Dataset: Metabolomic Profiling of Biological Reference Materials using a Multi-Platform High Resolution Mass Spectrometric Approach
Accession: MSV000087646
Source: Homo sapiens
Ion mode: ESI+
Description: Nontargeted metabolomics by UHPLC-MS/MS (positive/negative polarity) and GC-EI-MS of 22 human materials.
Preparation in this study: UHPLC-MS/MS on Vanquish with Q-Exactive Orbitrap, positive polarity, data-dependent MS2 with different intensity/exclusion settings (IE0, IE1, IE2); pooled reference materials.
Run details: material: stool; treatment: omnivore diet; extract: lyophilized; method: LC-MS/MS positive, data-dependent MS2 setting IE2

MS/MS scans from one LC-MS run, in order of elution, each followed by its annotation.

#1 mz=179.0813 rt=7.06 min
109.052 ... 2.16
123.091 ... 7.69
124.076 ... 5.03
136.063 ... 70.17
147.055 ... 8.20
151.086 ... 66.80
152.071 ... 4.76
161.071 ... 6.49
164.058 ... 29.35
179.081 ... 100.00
Composition C9H11N2O2+; not identified further. Estimated probability 0.99.
Peak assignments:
179.081 C9H11N2O2+ (precursor)
164.058 C8H8N2O2+•
161.071 C9H9N2O+ loss of H2O
152.071 C8H10NO2+ loss of HCN
151.086 C8H11N2O+ loss of CO
147.055 C8H7N2O+ loss of CH4O
136.063 C7H8N2O+•
124.076 C7H10NO+ loss of C2HNO
123.091 C7H11N2+ loss of C2O2

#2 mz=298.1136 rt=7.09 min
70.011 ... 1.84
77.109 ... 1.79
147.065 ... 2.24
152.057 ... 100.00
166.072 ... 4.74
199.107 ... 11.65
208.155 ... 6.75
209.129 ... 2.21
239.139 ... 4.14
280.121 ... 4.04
Composition C11H16N5O5+; not identified further. Estimated probability 1.00.
Peak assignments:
199.107 C9H15N2O3+ loss of C2HN3O2
166.072 C6H8N5O+
152.057 C5H6N5O+

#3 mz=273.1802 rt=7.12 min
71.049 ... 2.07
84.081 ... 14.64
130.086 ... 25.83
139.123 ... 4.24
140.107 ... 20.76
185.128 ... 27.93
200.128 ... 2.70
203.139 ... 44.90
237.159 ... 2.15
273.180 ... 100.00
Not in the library, but it fragments like C4:0 N-Acyl Lysine (CCCC(=O)NCCCCC(N)C(=O)O) offset by +56.0262 = +C3H4O. That gives C13H24N2O4 ([M+H]+). The formula is firmer than the structure.
Peak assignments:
273.180 C13H25N2O4+ (precursor)
237.159 C13H21N2O2+ loss of 2 H2O
203.139 C9H19N2O3+ loss of C4H6O
200.128 C10H18NO3+ loss of C3H7NO
185.128 C9H17N2O2+ loss of C4H8O2
140.107 C8H14NO+
130.086 C6H12NO2+
84.081 C5H10N+
71.049 C4H7O+

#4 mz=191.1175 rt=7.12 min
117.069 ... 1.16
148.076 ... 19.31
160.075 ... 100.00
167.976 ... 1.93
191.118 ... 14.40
C11H15N2O+; most likely C11H14N2O as [M+H]+. No structure assigned. Likely class: Indoles and derivatives. Estimated probability 0.91.
Structure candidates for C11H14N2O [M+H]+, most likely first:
alline, CN1CCC2(O)c3ccccc3NC12 0.40
N-Methylserotonin, CNCCc1c[nH]c2ccc(O)cc12 0.15
Norpsilocin, CNCCc1c[nH]c2cccc(O)c12 0.07
other 0.38
Peak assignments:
191.118 C11H15N2O+ (precursor)
160.075 C10H10NO+ loss of CH5N
148.076 C9H10NO+ loss of C2H5N

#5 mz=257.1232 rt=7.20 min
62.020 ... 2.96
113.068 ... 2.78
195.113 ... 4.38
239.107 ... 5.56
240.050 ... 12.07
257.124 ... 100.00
No confident match or formula.

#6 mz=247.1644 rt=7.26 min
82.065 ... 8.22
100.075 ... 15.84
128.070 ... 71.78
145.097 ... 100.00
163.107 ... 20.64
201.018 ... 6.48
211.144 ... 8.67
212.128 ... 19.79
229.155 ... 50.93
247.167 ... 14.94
C11H23N2O4+; most likely C11H22N2O4 as [M+H]+. No structure assigned. Estimated probability 0.82.
Peak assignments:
247.167 C11H23N2O4+ (precursor)
229.155 C11H21N2O3+ loss of H2O
212.128 C11H18NO3+ loss of H2O + NH3
211.144 C11H19N2O2+ loss of 2 H2O
163.107 C6H15N2O3+ loss of C5H8O
145.097 C6H13N2O2+
128.070 C6H10NO2+
100.075 C5H10NO+
82.065 C5H8N+

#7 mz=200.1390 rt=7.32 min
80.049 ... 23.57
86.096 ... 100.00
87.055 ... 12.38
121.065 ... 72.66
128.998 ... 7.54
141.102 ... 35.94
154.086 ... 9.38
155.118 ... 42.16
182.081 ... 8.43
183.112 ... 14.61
Tentative composition C9H18N3O2+. Estimated probability 0.90.
Peak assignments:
183.112 C9H15N2O2+ loss of NH3
155.118 C8H15N2O+ loss of CH3NO
154.086 C8H12NO2+ loss of CH6N2
141.102 C7H13N2O+ loss of C2H5NO
121.065 C8H9O+ loss of CH9N3O
87.055 C3H7N2O+
86.096 C5H12N+
80.049 C5H6N+

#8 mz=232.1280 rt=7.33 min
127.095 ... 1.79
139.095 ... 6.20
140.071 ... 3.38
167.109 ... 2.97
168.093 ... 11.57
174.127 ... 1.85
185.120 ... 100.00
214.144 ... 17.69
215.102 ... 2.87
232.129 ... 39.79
Not annotated.

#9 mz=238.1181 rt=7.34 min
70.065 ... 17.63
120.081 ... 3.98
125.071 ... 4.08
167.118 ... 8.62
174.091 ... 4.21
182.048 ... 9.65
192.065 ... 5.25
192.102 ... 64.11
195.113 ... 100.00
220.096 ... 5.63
Composition C11H16N3O3+; not identified further. Estimated probability 0.91.
Peak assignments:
195.113 C10H15N2O2+ loss of HNCO
192.065 C10H10NO3+ loss of CH6N2
167.118 C9H15N2O+ loss of C2HNO2
125.071 C6H9N2O+
70.065 C4H8N+

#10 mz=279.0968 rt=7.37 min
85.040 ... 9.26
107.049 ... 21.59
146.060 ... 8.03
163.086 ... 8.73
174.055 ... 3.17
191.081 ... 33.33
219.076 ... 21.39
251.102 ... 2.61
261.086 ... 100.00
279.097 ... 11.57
C13H15N2O5+; most likely C13H14N2O5 as [M+H]+. No structure assigned. Likely class: Carboxylic acids and derivatives. Estimated probability 0.98.
Structure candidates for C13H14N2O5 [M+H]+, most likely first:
O=C(O)CC1NC(=O)C(Cc2ccc(O)cc2)NC1=O (in silico) 0.19
other 0.81
Peak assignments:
279.097 C13H15N2O5+ (precursor)
261.086 C13H13N2O4+ loss of H2O
219.076 C11H11N2O3+ loss of C2H4O2
191.081 C10H11N2O2+ loss of C3H4O3
163.086 C9H11N2O+
146.060 C9H8NO+
107.049 C7H7O+
85.040 C3H5N2O+

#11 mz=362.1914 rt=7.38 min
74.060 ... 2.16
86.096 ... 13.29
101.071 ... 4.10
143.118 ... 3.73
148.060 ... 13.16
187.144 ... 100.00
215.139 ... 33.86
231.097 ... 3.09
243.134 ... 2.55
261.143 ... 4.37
C15H28N3O7+; most likely C15H27N3O7 as [M+H]+. No structure assigned. Estimated probability 0.98.
Peak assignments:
215.139 C10H19N2O3+
187.144 C9H19N2O2+
148.060 C5H10NO4+
101.071 C4H9N2O+
86.096 C5H12N+

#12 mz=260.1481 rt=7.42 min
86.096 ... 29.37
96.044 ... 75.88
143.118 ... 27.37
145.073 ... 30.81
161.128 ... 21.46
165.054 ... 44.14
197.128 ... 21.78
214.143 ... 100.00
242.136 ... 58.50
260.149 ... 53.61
Composition C12H22NO5+; not identified further. Likely class: Carboxylic acids and derivatives. Estimated probability 0.99.
Peak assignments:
260.149 C12H22NO5+ (precursor)
214.143 C11H20NO3+ loss of CH2O2
165.054 C9H9O3+ loss of C3H13NO2
96.044 C5H6NO+
86.096 C5H12N+

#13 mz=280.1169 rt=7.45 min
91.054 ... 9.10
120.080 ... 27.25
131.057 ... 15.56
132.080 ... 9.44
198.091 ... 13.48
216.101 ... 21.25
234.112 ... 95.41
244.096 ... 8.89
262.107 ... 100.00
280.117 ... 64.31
Composition C14H18NO5+; not identified further. Likely class: Carboxylic acids and derivatives. Estimated probability 0.99.
Structure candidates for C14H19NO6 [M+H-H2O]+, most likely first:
O=C(O)C(Cc1ccccc1)NCC(=O)C(O)C(O)CO 0.27
O=C(O)C(Cc1ccccc1)NCC1(O)OCC(O)C1O 0.11
other 0.62
Peak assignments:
280.117 C14H18NO5+ (precursor)
262.107 C14H16NO4+ loss of H2O
244.096 C14H14NO3+ loss of 2 H2O
234.112 C13H16NO3+ loss of CH2O2
216.101 C13H14NO2+ loss of CH2O2 + H2O
198.091 C13H12NO+ loss of CH6O4
132.080 C9H10N+
120.080 C8H10N+
91.054 C7H7+

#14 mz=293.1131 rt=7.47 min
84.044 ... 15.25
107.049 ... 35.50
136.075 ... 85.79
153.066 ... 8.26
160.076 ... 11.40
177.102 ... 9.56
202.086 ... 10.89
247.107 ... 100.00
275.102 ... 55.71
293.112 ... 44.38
C14H17N2O5+; most likely C14H16N2O5 as [M+H]+. No structure assigned. Likely class: Carboxylic acids and derivatives. Estimated probability 0.95.
Structure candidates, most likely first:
O=C(O)CCC1NC(=O)C(Cc2ccc(O)cc2)NC1=O as [M+H]+ (in silico) 0.16
alpha-Glutamyl-Tyrosine, NC(CCC(=O)O)C(=O)NC(Cc1ccc(O)cc1)C(=O)O as [M+H-H2O]+ 0.05
other 0.79
Peak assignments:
293.112 C14H17N2O5+ (precursor)
275.102 C14H15N2O4+ loss of H2O
247.107 C13H15N2O3+ loss of CH2O2
202.086 C12H12NO2+ loss of C2H5NO3
177.102 C10H13N2O+
160.076 C10H10NO+
153.066 C7H9N2O2+
136.075 C8H10NO+
107.049 C7H7O+
84.044 C4H6NO+

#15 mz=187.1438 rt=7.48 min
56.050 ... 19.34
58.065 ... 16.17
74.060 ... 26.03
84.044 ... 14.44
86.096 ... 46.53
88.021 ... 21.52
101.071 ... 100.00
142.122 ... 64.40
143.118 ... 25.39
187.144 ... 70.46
Composition C9H19N2O2+; not identified further. Estimated probability 0.99.
Peak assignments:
187.144 C9H19N2O2+ (precursor)
143.118 C7H15N2O+ loss of C2H4O
142.122 C8H16NO+ loss of CH3NO
101.071 C4H9N2O+ loss of C5H10O
86.096 C5H12N+
84.044 C4H6NO+
74.060 C3H8NO+
58.065 C3H8N+
56.050 C3H6N+

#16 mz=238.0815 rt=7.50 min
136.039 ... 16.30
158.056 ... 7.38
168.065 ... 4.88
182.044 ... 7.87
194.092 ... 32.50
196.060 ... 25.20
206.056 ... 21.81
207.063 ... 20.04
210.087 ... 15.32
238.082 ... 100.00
Tentative composition C10H12N3O4+. This ion alone may not settle the call. Estimated probability 0.84.
Peak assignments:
238.082 C10H12N3O4+ (precursor)
210.087 C9H12N3O3+ loss of CO
207.063 C9H9N3O3+•
206.056 C9H8N3O3+ loss of CH4O
196.060 C9H10NO4+ loss of CH2N2
194.092 C9H12N3O2+ loss of CO2
182.044 C8H8NO4+ loss of C2H4N2
168.065 C8H10NO3+ loss of C2H2N2O
158.056 C5H8N3O3+ loss of C5H4O
136.039 C7H6NO2+

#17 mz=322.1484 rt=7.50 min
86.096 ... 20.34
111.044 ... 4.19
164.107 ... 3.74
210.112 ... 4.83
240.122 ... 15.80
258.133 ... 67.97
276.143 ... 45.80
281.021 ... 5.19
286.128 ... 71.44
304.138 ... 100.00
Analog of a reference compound (CC(C)CC(NC(C=O)C(O)C(O)C(O)CO)C(=O)O); mass difference +27.9949, +CO. Likely C13H23NO8, observed as [M+H]+. Treat the relationship as a lead only.
Peak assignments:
304.138 C13H22NO7+ loss of H2O
286.128 C13H20NO6+ loss of 2 H2O
276.143 C12H22NO6+ loss of CH2O2
258.133 C12H20NO5+ loss of CH2O2 + H2O
240.122 C12H18NO4+ loss of CH6O4
210.112 C11H16NO3+
164.107 C10H14NO+
86.096 C5H12N+

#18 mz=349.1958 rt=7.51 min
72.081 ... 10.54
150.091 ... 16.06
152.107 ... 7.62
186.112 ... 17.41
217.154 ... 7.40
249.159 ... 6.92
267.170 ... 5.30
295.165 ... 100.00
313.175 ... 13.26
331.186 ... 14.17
C15H29N2O7+; most likely C15H28N2O7 as [M+H]+. No structure assigned. Estimated probability 0.90.
Peak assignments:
331.186 C15H27N2O6+ loss of H2O
313.175 C15H25N2O5+ loss of 2 H2O
295.165 C15H23N2O4+ loss of 3 H2O
267.170 C14H23N2O3+ loss of CH6O4
249.159 C14H21N2O2+
217.154 C10H21N2O3+
186.112 C9H16NO3+
152.107 C9H14NO+
150.091 C9H12NO+
72.081 C4H10N+

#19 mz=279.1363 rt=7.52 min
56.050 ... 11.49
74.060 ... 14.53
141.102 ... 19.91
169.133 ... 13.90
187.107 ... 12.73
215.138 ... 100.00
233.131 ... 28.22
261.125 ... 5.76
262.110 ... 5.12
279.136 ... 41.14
C11H23N2O4S+; most likely C11H22N2O4S as [M+H]+. No structure assigned. Likely class: Carboxylic acids and derivatives. Estimated probability 0.94.
Peak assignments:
279.136 C11H23N2O4S+ (precursor)
262.110 C11H20NO4S+ loss of NH3
233.131 C10H21N2O2S+ loss of CH2O2
215.138 C10H19N2O3+ loss of CH4OS
187.107 C8H15N2O3+ loss of C3H8OS
169.133 C9H17N2O+
141.102 C7H13N2O+
74.060 C3H8NO+
56.050 C3H6N+

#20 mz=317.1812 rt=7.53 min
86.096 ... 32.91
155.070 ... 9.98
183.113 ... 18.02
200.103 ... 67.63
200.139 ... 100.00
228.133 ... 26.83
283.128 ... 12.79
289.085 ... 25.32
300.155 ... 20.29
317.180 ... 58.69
C13H25N4O5+; most likely C13H24N4O5 as [M+H]+. No structure assigned. Estimated probability 0.98.
Peak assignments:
317.180 C13H25N4O5+ (precursor)
300.155 C13H22N3O5+ loss of NH3
228.133 C10H18N3O3+ loss of C3H7NO2
200.139 C9H18N3O2+
200.103 C8H14N3O3+
183.113 C9H15N2O2+
155.070 C8H11O3+
86.096 C5H12N+

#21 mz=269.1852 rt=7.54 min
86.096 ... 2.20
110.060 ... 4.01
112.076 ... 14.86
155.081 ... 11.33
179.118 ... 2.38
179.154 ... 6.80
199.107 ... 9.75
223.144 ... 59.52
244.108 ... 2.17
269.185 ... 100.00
C14H25N2O3+ fits the precursor and fragments; [M+H]+ of C14H24N2O3. Structure not assigned.
Peak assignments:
269.185 C14H25N2O3+ (precursor)
223.144 C12H19N2O2+ loss of C2H6O
199.107 C9H15N2O3+ loss of C5H10
179.154 C11H19N2+ loss of C3H6O3
179.118 C10H15N2O+ loss of C4H10O2
155.081 C7H11N2O2+
112.076 C6H10NO+
110.060 C6H8NO+

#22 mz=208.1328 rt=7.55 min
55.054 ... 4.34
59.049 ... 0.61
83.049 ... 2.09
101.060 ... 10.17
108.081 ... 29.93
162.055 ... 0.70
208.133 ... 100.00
Composition C12H18NO2+; not identified further. Estimated probability 1.00.
Peak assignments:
208.133 C12H18NO2+ (precursor)
108.081 C7H10N+
101.060 C5H9O2+
83.049 C5H7O+
55.054 C4H7+

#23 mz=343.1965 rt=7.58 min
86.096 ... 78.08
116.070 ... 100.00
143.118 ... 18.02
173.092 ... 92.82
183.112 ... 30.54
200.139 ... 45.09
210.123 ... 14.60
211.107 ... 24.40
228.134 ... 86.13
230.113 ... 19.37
C15H27N4O5+; most likely C15H26N4O5 as [M+H]+. No structure assigned. Likely class: Polypeptides. Estimated probability 0.94.
Structure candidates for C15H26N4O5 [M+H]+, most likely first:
Leu-Asn-Pro, CC(C)CC(N)C(=O)NC(CC(N)=O)C(=O)N1CCCC1C(=O)O 0.53
Ile-Asn-Pro, CCC(C)C(N)C(=O)NC(CC(N)=O)C(=O)N1CCCC1C(=O)O 0.08
other 0.39
Peak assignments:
230.113 C9H16N3O4+
228.134 C10H18N3O3+
211.107 C10H15N2O3+
210.123 C10H16N3O2+
200.139 C9H18N3O2+
183.112 C9H15N2O2+
173.092 C7H13N2O3+
143.118 C7H15N2O+
116.070 C5H10NO2+
86.096 C5H12N+

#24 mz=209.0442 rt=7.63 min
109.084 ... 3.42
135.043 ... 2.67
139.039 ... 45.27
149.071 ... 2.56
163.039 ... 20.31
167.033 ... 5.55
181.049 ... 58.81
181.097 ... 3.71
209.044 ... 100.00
Composition C10H9O5+; not identified further. Estimated probability 0.95.
Peak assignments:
209.044 C10H9O5+ (precursor)
181.049 C9H9O4+ loss of CO
167.033 C8H7O4+ loss of C2H2O
163.039 C9H7O3+ loss of CH2O2
139.039 C7H7O3+ loss of C3H2O2
135.043 C8H7O2+ loss of C2H2O3

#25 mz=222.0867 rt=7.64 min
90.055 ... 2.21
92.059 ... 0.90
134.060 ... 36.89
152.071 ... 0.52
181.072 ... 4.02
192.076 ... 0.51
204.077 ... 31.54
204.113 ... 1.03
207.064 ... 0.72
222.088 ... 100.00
Composition C10H12N3O3+; not identified further. Estimated probability 0.99.
Peak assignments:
222.088 C10H12N3O3+ (precursor)
204.077 C10H10N3O2+ loss of H2O
134.060 C8H8NO+ loss of C2H4N2O2
90.055 C3H8NO2+

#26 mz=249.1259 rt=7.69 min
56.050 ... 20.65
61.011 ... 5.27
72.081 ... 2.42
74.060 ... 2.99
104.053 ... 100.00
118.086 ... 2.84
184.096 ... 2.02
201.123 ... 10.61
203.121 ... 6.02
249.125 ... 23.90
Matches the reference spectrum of met-val. Formula C10H20N2O3S, ion [M+H]+, structure CSCCC(N)C(=O)NC(C(=O)O)C(C)C. Class: Carboxylic acids and derivatives.
Peak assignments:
249.125 C10H21N2O3S+ (precursor)
203.121 C9H19N2OS+ loss of CH2O2
201.123 C9H17N2O3+ loss of CH4S
184.096 C9H14NO3+ loss of CH7NS
118.086 C5H12NO2+
104.053 C4H10NS+
74.060 C3H8NO+
72.081 C4H10N+ valine immonium
61.011 C2H5S+
56.050 C3H6N+

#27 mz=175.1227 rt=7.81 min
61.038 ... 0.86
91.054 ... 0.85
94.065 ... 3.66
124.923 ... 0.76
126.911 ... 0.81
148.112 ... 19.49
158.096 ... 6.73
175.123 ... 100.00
Composition C11H15N2+; not identified further. Possibly formed in the source. Estimated probability 0.97.
Peak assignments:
175.123 C11H15N2+ (precursor)
158.096 C11H12N+ loss of NH3
148.112 C10H14N+ loss of HCN
94.065 C6H8N+ loss of C5H7N
91.054 C7H7+ loss of C4H8N2

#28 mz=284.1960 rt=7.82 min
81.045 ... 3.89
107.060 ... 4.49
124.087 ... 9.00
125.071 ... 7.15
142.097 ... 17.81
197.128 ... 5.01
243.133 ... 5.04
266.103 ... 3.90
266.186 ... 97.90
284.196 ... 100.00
C14H26N3O3+; most likely C14H25N3O3 as [M+H]+. No structure assigned. Estimated probability 0.94.
Structure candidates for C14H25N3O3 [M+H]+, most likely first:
CCCCCC(O)CC(=O)NC(CO)Cc1cnc[nH]1 (in silico) 0.07
CCC(O)CCCCC(=O)NC(CO)Cc1cnc[nH]1 (in silico) 0.03
O=C(CCCCCCCO)NC(CO)Cc1cnc[nH]1 (in silico) 0.03
other 0.87
Peak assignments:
284.196 C14H26N3O3+ (precursor)
266.186 C14H24N3O2+ loss of H2O
197.128 C10H17N2O2+ loss of C4H9NO
142.097 C6H12N3O+
125.071 C6H9N2O+
124.087 C6H10N3+
107.060 C6H7N2+

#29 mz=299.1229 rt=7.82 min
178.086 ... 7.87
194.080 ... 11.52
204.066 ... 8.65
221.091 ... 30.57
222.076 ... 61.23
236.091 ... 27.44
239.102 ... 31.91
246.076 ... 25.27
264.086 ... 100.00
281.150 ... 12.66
Composition C13H19N2O6+; not identified further. Estimated probability 0.94.
Peak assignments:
264.086 C13H14NO5+ loss of H2O + NH3
246.076 C13H12NO4+ loss of 2 H2O + NH3
239.102 C11H15N2O4+ loss of C2H4O2
236.091 C12H14NO4+ loss of CH5NO2
222.076 C11H12NO4+ loss of C2H7NO2
221.091 C11H13N2O3+ loss of C2H6O3
204.066 C11H10NO3+ loss of C2H9NO3
194.080 C10H12NO3+
178.086 C10H12NO2+

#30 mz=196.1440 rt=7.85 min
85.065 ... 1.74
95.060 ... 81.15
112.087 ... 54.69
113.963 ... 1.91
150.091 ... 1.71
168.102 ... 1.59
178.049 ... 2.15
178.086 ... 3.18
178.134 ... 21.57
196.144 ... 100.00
C10H18N3O+; most likely C10H17N3O as [M+H]+. No structure assigned. Likely class: Fatty Acyls. Estimated probability 0.99.
Peak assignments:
196.144 C10H18N3O+ (precursor)
178.134 C10H16N3+ loss of H2O
112.087 C5H10N3+ loss of C5H8O
95.060 C5H7N2+

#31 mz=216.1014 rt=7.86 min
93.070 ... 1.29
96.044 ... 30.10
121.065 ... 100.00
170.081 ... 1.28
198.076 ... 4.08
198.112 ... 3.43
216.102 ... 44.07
Composition C13H14NO2+; not identified further. Estimated probability 0.91.
Peak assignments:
216.102 C13H14NO2+ (precursor)
121.065 C8H9O+ loss of C5H5NO
96.044 C5H6NO+

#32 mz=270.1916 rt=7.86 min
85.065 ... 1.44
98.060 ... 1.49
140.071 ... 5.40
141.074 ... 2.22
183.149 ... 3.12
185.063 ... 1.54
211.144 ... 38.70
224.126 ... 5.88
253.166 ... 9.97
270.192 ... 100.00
C12H24N5O2+; most likely C12H23N5O2 as [M+H]+. No structure assigned. Likely class: Carboxylic acids and derivatives. Estimated probability 0.91.
Structure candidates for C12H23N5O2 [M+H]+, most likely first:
cyclo(L-Leu-Arg), CC(C)CC1NC(=O)C(CCCNC(=N)N)NC1=O 0.45
CCC(C)C1NC(=O)C(CCCNC(=N)N)NC1=O (in silico) 0.04
other 0.51
Peak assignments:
270.192 C12H24N5O2+ (precursor)
253.166 C12H21N4O2+ loss of NH3
224.126 C10H16N4O2+•
211.144 C11H19N2O2+ loss of CH5N3
183.149 C10H19N2O+ loss of C2H5N3O
140.071 C7H10NO2+

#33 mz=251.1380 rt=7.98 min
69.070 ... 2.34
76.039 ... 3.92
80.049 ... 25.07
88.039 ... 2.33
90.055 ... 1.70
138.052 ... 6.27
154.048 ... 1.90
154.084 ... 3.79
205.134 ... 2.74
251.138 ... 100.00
Composition C13H19N2O3+; not identified further. Estimated probability 0.99.
Structure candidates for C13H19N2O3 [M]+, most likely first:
O=C(O)CNC(=O)CCCCC[n+]1ccccc1 (in silico) 0.17
other 0.83
Peak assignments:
251.138 C13H19N2O3+ (precursor)
205.134 C12H17N2O+ loss of CH2O2
90.055 C3H8NO2+
88.039 C3H6NO2+
80.049 C5H6N+
76.039 C2H6NO2+
69.070 C5H9+

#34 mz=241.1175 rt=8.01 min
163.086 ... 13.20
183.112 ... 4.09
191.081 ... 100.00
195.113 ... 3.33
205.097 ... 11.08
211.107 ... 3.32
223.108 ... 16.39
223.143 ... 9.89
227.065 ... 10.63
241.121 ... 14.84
C11H17N2O4+; most likely C11H16N2O4 as [M+H]+. No structure assigned. Estimated probability 0.86.
Peak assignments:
241.121 C11H17N2O4+ (precursor)
223.108 C11H15N2O3+ loss of H2O
205.097 C11H13N2O2+ loss of 2 H2O
191.081 C10H11N2O2+ loss of CH6O2
183.112 C9H15N2O2+ loss of C2H2O2
163.086 C9H11N2O+ loss of C2H6O3

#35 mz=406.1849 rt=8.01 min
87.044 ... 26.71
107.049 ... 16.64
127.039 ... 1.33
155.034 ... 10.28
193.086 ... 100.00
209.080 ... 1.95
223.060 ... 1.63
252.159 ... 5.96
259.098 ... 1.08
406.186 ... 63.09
Tentative composition C21H28NO7+. Estimated probability 0.66.
Peak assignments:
406.186 C21H28NO7+ (precursor)
252.159 C14H22NO3+
193.086 C11H13O3+
155.034 C7H7O4+
107.049 C7H7O+
87.044 C4H7O2+

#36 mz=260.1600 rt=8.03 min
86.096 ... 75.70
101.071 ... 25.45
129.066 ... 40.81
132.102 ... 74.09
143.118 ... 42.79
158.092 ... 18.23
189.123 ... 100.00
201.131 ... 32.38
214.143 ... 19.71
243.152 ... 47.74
C11H22N3O4+; most likely C11H21N3O4 as [M+H]+. No structure assigned. Likely class: Polypeptides. Estimated probability 0.94.
Structure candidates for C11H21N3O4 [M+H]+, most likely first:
Ala-Gly-Leu, CC(C)CC(NC(=O)CNC(=O)C(C)N)C(=O)O 0.45
Ala-Gly-Ile, CCC(C)C(NC(=O)CNC(=O)C(C)N)C(=O)O 0.07
other 0.48
Peak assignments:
189.123 C8H17N2O3+ loss of C3H5NO
158.092 C6H12N3O2+
143.118 C7H15N2O+
132.102 C6H14NO2+
129.066 C5H9N2O2+
101.071 C4H9N2O+
86.096 C5H12N+

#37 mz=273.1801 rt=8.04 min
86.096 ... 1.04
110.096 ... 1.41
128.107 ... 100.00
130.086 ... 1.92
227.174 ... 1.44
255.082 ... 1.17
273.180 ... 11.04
C13H25N2O4+; most likely C13H24N2O4 as [M+H]+. No structure assigned. Estimated probability 0.97.
Structure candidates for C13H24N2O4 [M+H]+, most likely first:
CC1CN(CC(=O)NC(C(=O)O)C(C)C)CC(C)O1 0.15
other 0.85
Peak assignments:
273.180 C13H25N2O4+ (precursor)
128.107 C7H14NO+

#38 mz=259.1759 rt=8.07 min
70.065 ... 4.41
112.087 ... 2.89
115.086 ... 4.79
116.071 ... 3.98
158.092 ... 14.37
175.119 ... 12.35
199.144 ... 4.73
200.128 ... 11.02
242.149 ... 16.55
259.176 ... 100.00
[M+H]+ of Arg-C5:0 (C11H22N4O3); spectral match. CCCCC(=O)NC(CCCNC(=N)N)C(=O)O.
Peak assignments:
259.176 C11H23N4O3+ (precursor)
242.149 C11H20N3O3+ loss of NH3
200.128 C10H18NO3+ loss of CH5N3
199.144 C10H19N2O2+ loss of CH4N2O
175.119 C6H15N4O2+ loss of C5H8O
158.092 C6H12N3O2+
116.071 C5H10NO2+
115.086 C5H11N2O+
112.087 C5H10N3+
70.065 C4H8N+
